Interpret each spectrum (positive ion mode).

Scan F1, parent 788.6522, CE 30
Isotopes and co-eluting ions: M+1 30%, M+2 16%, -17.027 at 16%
184.0731/100% <C5H15NO4P+>, 185.0775/5%, 86.0965/3%
ID: Level 3: PC O-37:1 | C45H90NO7P | [M+H]+. Only the total of carbons and double bonds is known. Observed at 1037 s.

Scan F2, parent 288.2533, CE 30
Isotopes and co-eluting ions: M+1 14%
106.0861/100% <C4H12NO2+>, 88.0756/42% <C4H10NO+>, 227.2007/24% <C14H27O2+>,
141.0540/10%
ID: Lauryl diethanolamide, CCCCCCCCCCCC(=O)N(CCO)CCO or a close isomer (C16H33NO3, [M+H]+). Confidence 0.99. Observed at 1036 s.
Candidates for C16H33NO3 [M+H]+, with the chance of each: 16% Lauryl diethanolamide, CCCCCCCCCCCC(=O)N(CCO)CCO; 84% not listed

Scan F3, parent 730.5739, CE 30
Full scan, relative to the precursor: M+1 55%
339.2892/100% <C21H39O3+>, 392.2903/16% <C24H40O4+•>, 184.0741/14%,
441.2522/10%, 349.3999/9%, 136.1056/9%
ID: Ion formula C41H81NO7P+; adduct and structure open. Confidence 1.00. Observed at 1038 s.

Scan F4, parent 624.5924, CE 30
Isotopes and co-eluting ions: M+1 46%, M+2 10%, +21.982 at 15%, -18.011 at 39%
250.2527/100% <C17H32N+>, 238.2526/26% <C16H32N+>, 268.2631/14% <C17H34NO+>,
588.5710/12% <C39H74NO2+>, 576.5699/5% <C38H74NO2+>, 251.2573/4%,
222.2215/4%, 606.5770/3%, 356.3517/3%,
95.0853/2%
ID: Ion formula C39H78NO4+; adduct and structure open. Confidence 1.00. Observed at 1038 s.

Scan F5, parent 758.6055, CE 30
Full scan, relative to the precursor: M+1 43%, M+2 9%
617.5855/100% <C41H77O3+>, 97.1012/45% <C7H13+>, 83.0855/38% <C6H11+>,
184.0743/38%, 111.1169/25% <C8H15+>, 95.0855/21% <C7H11+>,
618.6083/17%
ID: Ion formula C43H85NO7P+; adduct and structure open. Confidence 0.99. Observed at 1037 s.

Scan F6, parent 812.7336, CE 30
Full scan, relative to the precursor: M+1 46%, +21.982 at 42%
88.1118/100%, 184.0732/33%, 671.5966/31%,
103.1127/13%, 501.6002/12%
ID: No confident match or formula. Observed at 1039 s.

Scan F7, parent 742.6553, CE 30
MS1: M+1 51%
113.0595/100% <C6H9O2+>, 173.0807/42% <C8H13O4+>, 83.0491/20% <C5H7O+>,
85.0647/16% <C5H9O+>, 95.0490/11% <C6H7O+>, 517.5353/4%,
421.3318/3%, 112.0753/2%
ID: Formula only (level 4): ion C44H88NO7+; adduct uncertain. Observed at 1039 s.

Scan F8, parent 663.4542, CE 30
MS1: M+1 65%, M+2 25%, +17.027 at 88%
495.2657/100% <C30H40O4P+>, 551.3280/54% <C34H48O4P+>, 607.3906/26% <C38H56O4P+>,
439.2025/26% <C26H32O4P+>, 383.1441/5%, 663.4515/5% <C42H64O4P+ precursor>,
495.3583/5%, 496.2669/4%, 608.3820/4%,
551.2225/4%, 219.1504/3%, 393.4191/2%,
85.9871/2%, 495.1843/2%
ID: [M+H]+ of Tris(2,4-di-tert-butylphenyl)phosphate (C42H63O4P); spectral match. CC(C)(C)c1ccc(OP(=O)(Oc2ccc(C(C)(C)C)cc2C(C)(C)C)Oc2ccc(C(C)(C)C)cc2C(C)(C)C)c(C(C)(C)C)c1. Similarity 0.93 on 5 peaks. Observed at 1036 s.

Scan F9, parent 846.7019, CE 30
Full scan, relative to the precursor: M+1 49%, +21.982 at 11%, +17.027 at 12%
666.6396/100% <C42H84NO4+>, 268.2635/51% <C17H34NO+>, 286.2740/20% <C17H36NO2+>,
250.2532/19% <C17H32N+>, 648.6314/19%, 684.6472/9% <C42H86NO5+>,
251.2380/8%, 184.0734/8%, 667.6408/6%,
398.3983/6% <C25H52NO2+>, 238.2522/5% <C16H32N+>, 630.6219/5%,
705.5818/4%, 487.3369/3%, 120.9659/3%,
304.2854/3%, 164.0078/3%, 282.8244/3%,
793.2649/3%
ID: Likely formula C48H95NO10 ([M+H]+, ion C48H96NO10+). Confidence 0.99. Observed at 1039 s.

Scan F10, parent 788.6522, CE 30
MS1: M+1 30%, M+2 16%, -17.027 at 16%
184.0732/100% <C5H15NO4P+>, 86.0967/4%, 185.0769/2%
ID: Level 3: PC O-37:1 | C45H90NO7P | [M+H]+. Observed at 1037 s.

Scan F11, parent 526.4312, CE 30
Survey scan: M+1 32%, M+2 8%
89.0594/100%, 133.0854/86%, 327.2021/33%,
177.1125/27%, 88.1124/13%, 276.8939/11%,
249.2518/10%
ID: Likely formula C27H56O8 ([M+NH4]+, ion C27H60NO8+). Confidence 0.97. Observed at 1037 s.
Candidates for C27H56O8 [M+NH4]+, with the chance of each: 19% CCCCCCCCCCCCCOCCOCCOCCOCCOCCOCCOCCO; 10% CCCCCCCCCCCC(C)OCCOCCOCCOCCOCCOCCOCCO (in silico); 71% not listed

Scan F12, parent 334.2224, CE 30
97.0644/100% <C6H9O+>, 113.0597/82% <C6H9O2+>, 123.0797/80% <C8H11O+>,
101.0592/73% <C5H9O2+>, 95.0855/70% <C7H11+>
ID: Ion formula C16H32NO6+; adduct and structure open. Confidence 0.98. Observed at 1037 s.

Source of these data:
Organism or sample type: Caenorhabditis elegans
Mass spectrometer: Thermo Orbitrap ID-X Tribrid
Medium: NGM plates with OP50, 51 mM NaCl
Material: whole worms (day 1 adults)
Time: day 1 adult
Method: positive mode lipidomics, C18
Genotype: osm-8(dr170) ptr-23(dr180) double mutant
This injection: sample source: C.Elegans tissue
Study: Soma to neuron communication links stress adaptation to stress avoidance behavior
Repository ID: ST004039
